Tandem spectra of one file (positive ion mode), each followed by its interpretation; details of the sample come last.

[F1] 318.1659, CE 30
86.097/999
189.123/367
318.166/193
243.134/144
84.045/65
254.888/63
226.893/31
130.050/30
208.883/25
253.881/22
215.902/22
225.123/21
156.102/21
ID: Ion C13H24N3O6+, likely [M+H]+ of C13H23N3O6; structure open. Class: Carboxylic acids and derivatives.
Structure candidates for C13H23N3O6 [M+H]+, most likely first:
  gamma-Glu-Leu-Gly, CC(C)CC(NC(=O)CCC(N)C(=O)O)C(=O)NCC(=O)O: 0.15
  CCC(C)C(NC(=O)CCC(N)C(=O)O)C(=O)NCC(=O)O (in silico): 0.10
  none of these: 0.75
Peak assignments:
  m/z 318.166 C13H24N3O6+ precursor
  m/z 243.134 C11H19N2O4+
  m/z 189.123 C8H17N2O3+
  m/z 86.097 C5H12N+
  m/z 84.045 C4H6NO+

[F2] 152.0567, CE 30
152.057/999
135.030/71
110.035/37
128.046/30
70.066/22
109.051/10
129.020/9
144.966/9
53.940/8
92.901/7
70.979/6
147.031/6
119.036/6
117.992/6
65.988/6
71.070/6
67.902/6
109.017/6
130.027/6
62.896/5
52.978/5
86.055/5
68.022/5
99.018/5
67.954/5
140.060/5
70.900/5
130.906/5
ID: The ion is C5H6N5O+.
Peak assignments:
  m/z 152.057 C5H6N5O+ precursor
  m/z 135.030 C5H3N4O+
  m/z 110.035 C4H4N3O+
  m/z 109.051 C4H5N4+

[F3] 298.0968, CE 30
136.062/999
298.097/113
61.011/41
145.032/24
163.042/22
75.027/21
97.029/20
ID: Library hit: 5'-methylthioadenosine; C11H15N5O3S; [M+H]+; CSCC1OC(n2cnc3c(N)ncnc32)C(O)C1O.
Peak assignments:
  m/z 298.097 C11H16N5O3S+ precursor
  m/z 163.042 C6H11O3S+ from *C1OC(CSC)C(O)C1O
  m/z 145.032 C6H9O2S+
  m/z 136.062 C5H6N5+ protonated adenine
  m/z 97.029 C5H5O2+
  m/z 75.027 C3H7S+
  m/z 61.011 C2H5S+

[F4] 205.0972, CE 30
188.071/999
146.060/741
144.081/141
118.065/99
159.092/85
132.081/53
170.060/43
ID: C11H12N2O2, seen as [M+H]+. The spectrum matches Tryptophan, NC(Cc1c[nH]c2ccccc12)C(=O)O (MSI level 2). The spectrum does not separate it from O=C(O)CNCc1c[nH]c2ccccc12.
Peak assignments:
  m/z 188.071 C11H10NO2+
  m/z 170.060 C11H8NO+
  m/z 159.092 C10H11N2+
  m/z 146.060 C9H8NO+
  m/z 144.081 C10H10N+
  m/z 132.081 C9H10N+
  m/z 118.065 C8H8N+

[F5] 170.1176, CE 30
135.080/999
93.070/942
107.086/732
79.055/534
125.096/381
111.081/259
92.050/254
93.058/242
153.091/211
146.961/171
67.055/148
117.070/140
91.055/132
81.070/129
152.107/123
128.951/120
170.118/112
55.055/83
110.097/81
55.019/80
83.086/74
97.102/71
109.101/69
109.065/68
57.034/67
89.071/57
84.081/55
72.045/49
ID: The ion is C9H16NO2+.
Peak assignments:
  m/z 170.118 C9H16NO2+ precursor
  m/z 153.091 C9H13O2+
  m/z 152.107 C9H14NO+
  m/z 135.080 C9H11O+
  m/z 125.096 C8H13O+
  m/z 117.070 C9H9+
  m/z 111.081 C7H11O+
  m/z 110.097 C7H12N+
  m/z 109.101 C8H13+
  m/z 109.065 C7H9O+
  m/z 107.086 C8H11+
  m/z 97.102 C7H13+
  m/z 93.070 C7H9+
  m/z 93.058 C6H7N+•
  m/z 92.050 C6H6N+
  m/z 91.055 C7H7+
  m/z 84.081 C5H10N+
  m/z 83.086 C6H11+
  m/z 81.070 C6H9+
  m/z 79.055 C6H7+
  m/z 72.045 C3H6NO+
  m/z 67.055 C5H7+
  m/z 57.034 C3H5O+
  m/z 55.055 C4H7+
  m/z 55.019 C3H3O+

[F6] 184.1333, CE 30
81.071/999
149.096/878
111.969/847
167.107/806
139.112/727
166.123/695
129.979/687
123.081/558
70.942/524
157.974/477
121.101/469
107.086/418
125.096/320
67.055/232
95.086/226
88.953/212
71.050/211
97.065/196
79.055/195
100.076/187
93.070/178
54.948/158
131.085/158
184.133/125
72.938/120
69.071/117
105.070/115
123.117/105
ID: The ion is C10H18NO2+.
Peak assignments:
  m/z 184.133 C10H18NO2+ precursor
  m/z 167.107 C10H15O2+
  m/z 166.123 C10H16NO+
  m/z 149.096 C10H13O+
  m/z 139.112 C9H15O+
  m/z 131.085 C10H11+
  m/z 125.096 C8H13O+
  m/z 123.117 C9H15+
  m/z 123.081 C8H11O+
  m/z 121.101 C9H13+
  m/z 107.086 C8H11+
  m/z 105.070 C8H9+
  m/z 100.076 C5H10NO+
  m/z 97.065 C6H9O+
  m/z 95.086 C7H11+
  m/z 93.070 C7H9+
  m/z 81.071 C6H9+
  m/z 79.055 C6H7+
  m/z 71.050 C4H7O+
  m/z 69.071 C5H9+
  m/z 67.055 C5H7+

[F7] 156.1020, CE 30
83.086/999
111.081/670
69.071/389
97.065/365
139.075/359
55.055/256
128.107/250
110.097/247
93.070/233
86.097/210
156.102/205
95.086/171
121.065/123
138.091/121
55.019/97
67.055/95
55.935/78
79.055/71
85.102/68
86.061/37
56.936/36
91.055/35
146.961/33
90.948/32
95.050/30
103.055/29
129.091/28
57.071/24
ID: The ion is C8H14NO2+.
Peak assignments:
  m/z 156.102 C8H14NO2+ precursor
  m/z 139.075 C8H11O2+
  m/z 138.091 C8H12NO+
  m/z 128.107 C7H14NO+
  m/z 121.065 C8H9O+
  m/z 111.081 C7H11O+
  m/z 110.097 C7H12N+
  m/z 97.065 C6H9O+
  m/z 95.086 C7H11+
  m/z 93.070 C7H9+
  m/z 86.097 C5H12N+
  m/z 85.102 C6H13+
  m/z 83.086 C6H11+
  m/z 79.055 C6H7+
  m/z 69.071 C5H9+
  m/z 67.055 C5H7+
  m/z 55.055 C4H7+
  m/z 55.019 C3H3O+

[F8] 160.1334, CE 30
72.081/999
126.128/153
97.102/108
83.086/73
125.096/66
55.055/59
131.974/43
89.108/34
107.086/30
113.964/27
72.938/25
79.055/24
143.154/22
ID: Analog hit: beta-Homovaline | CC(C)C(N)CC(=O)O | [M+H]+ | delta +28.0313 | +C2H4. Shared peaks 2, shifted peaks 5. Formula C8H17NO2, [M+H]+. Treat the relationship as a lead only.
Peak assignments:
  m/z 125.096 C8H13O+
  m/z 97.102 C7H13+
  m/z 83.086 C6H11+
  m/z 72.081 C4H10N+
  m/z 55.055 C4H7+

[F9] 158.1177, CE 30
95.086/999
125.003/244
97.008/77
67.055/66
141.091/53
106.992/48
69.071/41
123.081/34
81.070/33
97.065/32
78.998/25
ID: The ion is C8H16NO2+.
Peak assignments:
  m/z 141.091 C8H13O2+
  m/z 95.086 C7H11+
  m/z 69.071 C5H9+
  m/z 67.055 C5H7+

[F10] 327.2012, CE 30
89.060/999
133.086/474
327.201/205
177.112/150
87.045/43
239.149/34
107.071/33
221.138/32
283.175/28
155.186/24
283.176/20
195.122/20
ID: heptaethylene glycol, OCCOCCOCCOCCOCCOCCOCCO; C14H30O8, [M+H]+. No standard was run. Class: Organooxygen compounds.
Structure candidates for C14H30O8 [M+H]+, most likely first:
  heptaethylene glycol, OCCOCCOCCOCCOCCOCCOCCO: 0.92
  none of these: 0.08
Peak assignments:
  m/z 327.201 C14H31O8+ precursor
  m/z 177.112 C8H17O4+ from *CCOCCOCCOCCO
  m/z 133.086 C6H13O3+ from *CCOCCOCCO
  m/z 89.060 C4H9O2+ from *CCOCCO
  m/z 87.045 C4H7O2+

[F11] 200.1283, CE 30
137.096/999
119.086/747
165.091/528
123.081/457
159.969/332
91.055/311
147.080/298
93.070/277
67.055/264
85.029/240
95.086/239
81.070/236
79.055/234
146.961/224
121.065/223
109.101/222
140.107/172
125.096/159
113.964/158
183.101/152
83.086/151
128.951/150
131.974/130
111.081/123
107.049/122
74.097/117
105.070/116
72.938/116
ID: The ion is C10H18NO3+.
Peak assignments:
  m/z 183.101 C10H15O3+
  m/z 165.091 C10H13O2+
  m/z 147.080 C10H11O+
  m/z 137.096 C9H13O+
  m/z 125.096 C8H13O+
  m/z 123.081 C8H11O+
  m/z 121.065 C8H9O+
  m/z 119.086 C9H11+
  m/z 111.081 C7H11O+
  m/z 109.101 C8H13+
  m/z 107.049 C7H7O+
  m/z 105.070 C8H9+
  m/z 95.086 C7H11+
  m/z 93.070 C7H9+
  m/z 91.055 C7H7+
  m/z 85.029 C4H5O2+
  m/z 83.086 C6H11+
  m/z 81.070 C6H9+
  m/z 79.055 C6H7+
  m/z 67.055 C5H7+

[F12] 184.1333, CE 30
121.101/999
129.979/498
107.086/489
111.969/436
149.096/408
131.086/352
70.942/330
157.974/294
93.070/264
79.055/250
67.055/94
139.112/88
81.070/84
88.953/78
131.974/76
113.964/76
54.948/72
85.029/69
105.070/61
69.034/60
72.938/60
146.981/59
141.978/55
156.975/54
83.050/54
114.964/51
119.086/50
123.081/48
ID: The ion is C10H18NO2+.
Peak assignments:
  m/z 149.096 C10H13O+
  m/z 139.112 C9H15O+
  m/z 131.086 C10H11+
  m/z 123.081 C8H11O+
  m/z 121.101 C9H13+
  m/z 119.086 C9H11+
  m/z 107.086 C8H11+
  m/z 105.070 C8H9+
  m/z 93.070 C7H9+
  m/z 85.029 C4H5O2+
  m/z 83.050 C5H7O+
  m/z 81.070 C6H9+
  m/z 79.055 C6H7+
  m/z 69.034 C4H5O+
  m/z 67.055 C5H7+

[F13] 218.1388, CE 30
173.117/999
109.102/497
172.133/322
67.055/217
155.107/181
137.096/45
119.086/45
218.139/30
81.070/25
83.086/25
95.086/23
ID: The ion is C10H20NO4+.
Peak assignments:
  m/z 218.139 C10H20NO4+ precursor
  m/z 173.117 C9H17O3+
  m/z 172.133 C9H18NO2+
  m/z 155.107 C9H15O2+
  m/z 137.096 C9H13O+
  m/z 119.086 C9H11+
  m/z 109.102 C8H13+
  m/z 67.055 C5H7+

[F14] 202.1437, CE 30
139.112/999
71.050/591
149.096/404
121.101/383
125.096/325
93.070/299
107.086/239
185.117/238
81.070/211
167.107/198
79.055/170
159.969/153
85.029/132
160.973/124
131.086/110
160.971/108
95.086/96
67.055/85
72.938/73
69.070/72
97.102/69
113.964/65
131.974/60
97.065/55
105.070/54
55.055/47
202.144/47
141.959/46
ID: The ion is C10H20NO3+.
Peak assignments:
  m/z 202.144 C10H20NO3+ precursor
  m/z 185.117 C10H17O3+
  m/z 167.107 C10H15O2+
  m/z 149.096 C10H13O+
  m/z 139.112 C9H15O+
  m/z 131.086 C10H11+
  m/z 125.096 C8H13O+
  m/z 121.101 C9H13+
  m/z 107.086 C8H11+
  m/z 105.070 C8H9+
  m/z 97.102 C7H13+
  m/z 97.065 C6H9O+
  m/z 95.086 C7H11+
  m/z 93.070 C7H9+
  m/z 85.029 C4H5O2+
  m/z 81.070 C6H9+
  m/z 79.055 C6H7+
  m/z 71.050 C4H7O+
  m/z 69.070 C5H9+
  m/z 67.055 C5H7+
  m/z 55.055 C4H7+

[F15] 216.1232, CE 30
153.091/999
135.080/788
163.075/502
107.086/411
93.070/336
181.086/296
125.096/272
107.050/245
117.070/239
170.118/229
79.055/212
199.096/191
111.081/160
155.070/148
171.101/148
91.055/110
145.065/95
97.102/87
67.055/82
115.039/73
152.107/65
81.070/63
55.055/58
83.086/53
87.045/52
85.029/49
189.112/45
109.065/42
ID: The ion is C10H18NO4+.
Peak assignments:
  m/z 199.096 C10H15O4+
  m/z 189.112 C9H17O4+
  m/z 181.086 C10H13O3+
  m/z 171.101 C9H15O3+
  m/z 170.118 C9H16NO2+
  m/z 163.075 C10H11O2+
  m/z 155.070 C8H11O3+
  m/z 153.091 C9H13O2+
  m/z 152.107 C9H14NO+
  m/z 145.065 C10H9O+
  m/z 135.080 C9H11O+
  m/z 125.096 C8H13O+
  m/z 117.070 C9H9+
  m/z 115.039 C5H7O3+
  m/z 111.081 C7H11O+
  m/z 109.065 C7H9O+
  m/z 107.086 C8H11+
  m/z 107.050 C7H7O+
  m/z 97.102 C7H13+
  m/z 93.070 C7H9+
  m/z 91.055 C7H7+
  m/z 87.045 C4H7O2+
  m/z 85.029 C4H5O2+
  m/z 83.086 C6H11+
  m/z 81.070 C6H9+
  m/z 79.055 C6H7+
  m/z 67.055 C5H7+
  m/z 55.055 C4H7+

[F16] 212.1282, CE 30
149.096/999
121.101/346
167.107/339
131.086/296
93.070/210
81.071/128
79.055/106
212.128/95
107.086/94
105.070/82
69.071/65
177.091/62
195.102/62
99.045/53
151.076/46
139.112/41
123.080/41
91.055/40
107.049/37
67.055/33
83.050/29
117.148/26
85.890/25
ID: The ion is C11H18NO3+.
Peak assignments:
  m/z 212.128 C11H18NO3+ precursor
  m/z 195.102 C11H15O3+
  m/z 177.091 C11H13O2+
  m/z 167.107 C10H15O2+
  m/z 151.076 C9H11O2+
  m/z 149.096 C10H13O+
  m/z 139.112 C9H15O+
  m/z 131.086 C10H11+
  m/z 123.080 C8H11O+
  m/z 121.101 C9H13+
  m/z 107.086 C8H11+
  m/z 105.070 C8H9+
  m/z 99.045 C5H7O2+
  m/z 93.070 C7H9+
  m/z 91.055 C7H7+
  m/z 81.071 C6H9+
  m/z 79.055 C6H7+
  m/z 69.071 C5H9+

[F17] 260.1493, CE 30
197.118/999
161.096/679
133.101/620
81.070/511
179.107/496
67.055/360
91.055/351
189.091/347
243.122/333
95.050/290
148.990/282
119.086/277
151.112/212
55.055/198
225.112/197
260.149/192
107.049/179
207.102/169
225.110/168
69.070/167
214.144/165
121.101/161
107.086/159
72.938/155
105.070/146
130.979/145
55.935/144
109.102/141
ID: Ion C12H22NO5+, likely [M+NH4]+ of C12H18O5; structure open.
Structure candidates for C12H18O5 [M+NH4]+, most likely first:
  O=C(O)CCCCCCCC1CC(=O)OC1=O (in silico): 0.10
  none of these: 0.90
Peak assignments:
  m/z 260.149 C12H22NO5+ precursor
  m/z 214.144 C11H20NO3+
  m/z 207.102 C12H15O3+
  m/z 197.118 C11H17O3+
  m/z 189.091 C12H13O2+
  m/z 179.107 C11H15O2+
  m/z 161.096 C11H13O+
  m/z 151.112 C10H15O+
  m/z 133.101 C10H13+
  m/z 121.101 C9H13+
  m/z 119.086 C9H11+
  m/z 109.102 C8H13+
  m/z 107.086 C8H11+
  m/z 107.049 C7H7O+
  m/z 105.070 C8H9+
  m/z 95.050 C6H7O+
  m/z 91.055 C7H7+
  m/z 81.070 C6H9+
  m/z 69.070 C5H9+
  m/z 67.055 C5H7+
  m/z 55.055 C4H7+

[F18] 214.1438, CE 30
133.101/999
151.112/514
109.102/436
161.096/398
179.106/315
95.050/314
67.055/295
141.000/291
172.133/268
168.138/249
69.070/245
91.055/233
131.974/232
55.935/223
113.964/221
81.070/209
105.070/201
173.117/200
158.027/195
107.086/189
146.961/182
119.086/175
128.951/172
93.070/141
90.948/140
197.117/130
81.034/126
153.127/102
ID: The ion is C11H20NO3+.
Peak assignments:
  m/z 197.117 C11H17O3+
  m/z 179.106 C11H15O2+
  m/z 173.117 C9H17O3+
  m/z 172.133 C9H18NO2+
  m/z 168.138 C10H18NO+
  m/z 161.096 C11H13O+
  m/z 153.127 C10H17O+
  m/z 151.112 C10H15O+
  m/z 133.101 C10H13+
  m/z 119.086 C9H11+
  m/z 109.102 C8H13+
  m/z 107.086 C8H11+
  m/z 105.070 C8H9+
  m/z 95.050 C6H7O+
  m/z 93.070 C7H9+
  m/z 91.055 C7H7+
  m/z 81.070 C6H9+
  m/z 81.034 C5H5O+
  m/z 69.070 C5H9+
  m/z 67.055 C5H7+

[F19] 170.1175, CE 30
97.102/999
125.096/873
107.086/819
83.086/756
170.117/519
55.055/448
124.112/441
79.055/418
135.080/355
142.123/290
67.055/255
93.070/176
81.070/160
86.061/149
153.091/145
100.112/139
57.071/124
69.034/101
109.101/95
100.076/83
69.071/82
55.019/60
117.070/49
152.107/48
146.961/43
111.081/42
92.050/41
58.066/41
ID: The ion is C9H16NO2+.
Peak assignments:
  m/z 170.117 C9H16NO2+ precursor
  m/z 153.091 C9H13O2+
  m/z 152.107 C9H14NO+
  m/z 142.123 C8H16NO+
  m/z 135.080 C9H11O+
  m/z 125.096 C8H13O+
  m/z 124.112 C8H14N+
  m/z 117.070 C9H9+
  m/z 111.081 C7H11O+
  m/z 109.101 C8H13+
  m/z 107.086 C8H11+
  m/z 100.112 C6H14N+
  m/z 100.076 C5H10NO+
  m/z 97.102 C7H13+
  m/z 93.070 C7H9+
  m/z 92.050 C6H6N+
  m/z 86.061 C4H8NO+
  m/z 83.086 C6H11+
  m/z 81.070 C6H9+
  m/z 79.055 C6H7+
  m/z 69.071 C5H9+
  m/z 69.034 C4H5O+
  m/z 67.055 C5H7+
  m/z 58.066 C3H8N+
  m/z 57.071 C4H9+
  m/z 55.055 C4H7+
  m/z 55.019 C3H3O+

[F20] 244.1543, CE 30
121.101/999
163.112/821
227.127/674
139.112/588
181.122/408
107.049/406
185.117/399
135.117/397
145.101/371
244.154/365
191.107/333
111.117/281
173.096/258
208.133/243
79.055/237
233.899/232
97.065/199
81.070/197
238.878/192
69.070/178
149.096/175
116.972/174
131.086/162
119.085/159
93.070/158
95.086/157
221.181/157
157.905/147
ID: The ion is C12H22NO4+.
Peak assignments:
  m/z 244.154 C12H22NO4+ precursor
  m/z 191.107 C12H15O2+
  m/z 185.117 C10H17O3+
  m/z 181.122 C11H17O2+
  m/z 173.096 C12H13O+
  m/z 163.112 C11H15O+
  m/z 149.096 C10H13O+
  m/z 145.101 C11H13+
  m/z 139.112 C9H15O+
  m/z 135.117 C10H15+
  m/z 131.086 C10H11+
  m/z 121.101 C9H13+
  m/z 119.085 C9H11+
  m/z 111.117 C8H15+
  m/z 107.049 C7H7O+
  m/z 97.065 C6H9O+
  m/z 95.086 C7H11+
  m/z 93.070 C7H9+
  m/z 81.070 C6H9+
  m/z 79.055 C6H7+
  m/z 69.070 C5H9+
